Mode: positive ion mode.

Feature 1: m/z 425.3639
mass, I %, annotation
79.0546, 5.6, C6H7+
81.0702, 12.8, C6H9+
85.1014, 24.0, C6H13+
93.0700, 8.8, C7H9+
95.0857, 16.9, C7H11+
97.1013, 6.6, C7H13+
99.0805, 6.6, C6H11O+
105.0701, 5.4, C8H9+
107.0857, 9.7, C8H11+
109.1014, 7.8, C8H13+
113.0962, 25.6, C7H13O+
119.0857, 5.6, C9H11+
121.1013, 14.3, 
125.0963, 5.9, 
135.1170, 7.8, C10H15+
139.1119, 5.8, C9H15O+
141.1275, 7.7, C9H17O+
147.1170, 10.0, C11H15+
149.0964, 6.6, C10H13O+
151.1120, 5.3, C10H15O+
155.1069, 7.6, C9H15O2+
165.1277, 17.7, C11H17O+
167.1069, 5.3, C10H15O2+
183.1383, 12.9, C11H19O2+
189.1125, 5.4, C9H17O4+
259.2062, 6.7, 
277.2167, 56.0, 
295.2272, 100.0, C18H31O3+
Level 4: C26H48O4 | [M+H]+. Retention 7.3 min.

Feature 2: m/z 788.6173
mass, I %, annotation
81.0703, 5.0, C6H9+
83.0858, 7.6, C6H11+
85.1013, 17.7, C6H13+
86.0966, 8.2, C5H12N+
87.0441, 10.9, C4H7O2+
89.0599, 38.3, 
95.0857, 6.5, C7H11+
97.1013, 12.5, C7H13+
99.0806, 5.6, C6H11O+
101.0965, 7.4, C6H13O+
107.0858, 8.4, C8H11+
109.1016, 6.3, C8H13+
113.1325, 4.6, C8H17+
115.1121, 51.5, C7H15O+
117.0911, 50.0, C6H13O2+
119.0847, 5.5, 
121.1019, 5.3, 
125.0002, 5.0, C2H6O4P+
133.0863, 9.1, 
137.0965, 5.1, C9H13O+
173.1539, 100.0, C10H21O2+
175.1327, 5.0, C9H19O3+
184.0736, 69.2, C5H15NO4P+
207.1005, 4.4, 
227.1278, 4.2, C12H19O4+
231.1949, 8.8, C13H27O3+
447.3492, 4.6, 
543.3154, 5.0, 
Lipid: PC 36:1 (C44H86NO8P, [M+H]+). Sum composition; the individual chains are not resolved. Retention 7.3 min.

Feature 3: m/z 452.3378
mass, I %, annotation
81.0699, 7.3, C6H9+
83.0857, 14.3, C6H11+
85.1014, 19.3, C6H13+
95.0856, 9.1, C7H11+
97.0651, 4.5, C6H9O+
107.0853, 6.7, C8H11+
109.1016, 5.1, C8H13+
125.1327, 9.6, C9H17+
127.9578, 4.4, 
149.0236, 100.0, C8H5O3+
410.4541, 4.7, 
C26H46NO5+; most likely C26H42O5 as [M+NH4]+. No structure assigned. Retention 7.5 min.

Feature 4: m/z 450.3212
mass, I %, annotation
81.0701, 30.1, C6H9+
83.0861, 16.3, C6H11+
85.1013, 41.6, C6H13+
89.0600, 20.2, 
93.0700, 6.5, C7H9+
95.0860, 12.7, C7H11+
97.1017, 6.1, C7H13+
107.0865, 6.1, C8H11+
109.1021, 8.7, C8H13+
123.1169, 100.0, C9H15+
127.1124, 13.8, C8H15O+
141.1277, 87.8, C9H17O+
149.0235, 41.9, C8H5O3+
258.2540, 5.1, 
283.2645, 5.5, C18H35O2+
450.3275, 10.9, C26H44NO5+ precursor
C26H44NO5+; most likely C26H40O5 as [M+NH4]+. No structure assigned. Likely class: Benzene and substituted derivatives. Retention 7.5 min.

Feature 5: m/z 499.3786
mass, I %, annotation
81.0702, 44.9, C6H9+
83.0857, 8.4, C6H11+
93.0701, 16.8, C7H9+
95.0493, 14.0, 
95.0857, 37.0, C7H11+
105.0700, 26.1, C8H9+
107.0857, 24.3, C8H11+
109.1013, 23.7, C8H13+
119.0856, 16.8, C9H11+
121.1015, 27.6, 
123.1175, 9.5, C9H15+
133.1014, 32.2, C10H13+
135.1169, 18.2, C10H15+
147.1167, 18.0, C11H15+
149.1326, 9.6, C11H17+
151.1121, 8.5, 
161.1323, 13.6, C12H17+
163.1484, 9.6, C12H19+
175.1487, 61.5, C13H19+
187.1482, 10.0, 
189.1640, 100.0, C14H21+
191.1798, 55.6, C14H23+
203.1800, 18.2, C15H23+
217.1951, 11.3, C16H25+
263.1622, 9.8, 
379.3377, 16.2, 
439.3575, 15.7, C30H47O2+ loss of C2H4O2
499.3760, 98.1, C32H51O4+ precursor
Formula C32H50O4, ion [M+H]+. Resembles Ursolic acid 3-acetate (CC(=O)OC1CCC2(C)C(CCC3(C)C2CC=C2C4C(C)C(C)CCC4(C(=O)O)CCC23C)C1(C)C) but not peak for peak; possibly an isomer. Could also be Oleanolic acid 3-acetate (CC(=O)OC1CCC2(C)C(CCC3(C)C2CC=C2C4CC(C)(C)CCC4(C(=O)O)CCC23C)C1(C)C). Compound class: Lipids and lipid-like molecules / Prenol lipids. Retention 7.5 min.

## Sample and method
Source given for the study: Homo sapiens
Mass spectrometer: Q Exactive
Sample: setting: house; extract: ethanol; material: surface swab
Data set: Homechem LCMS data
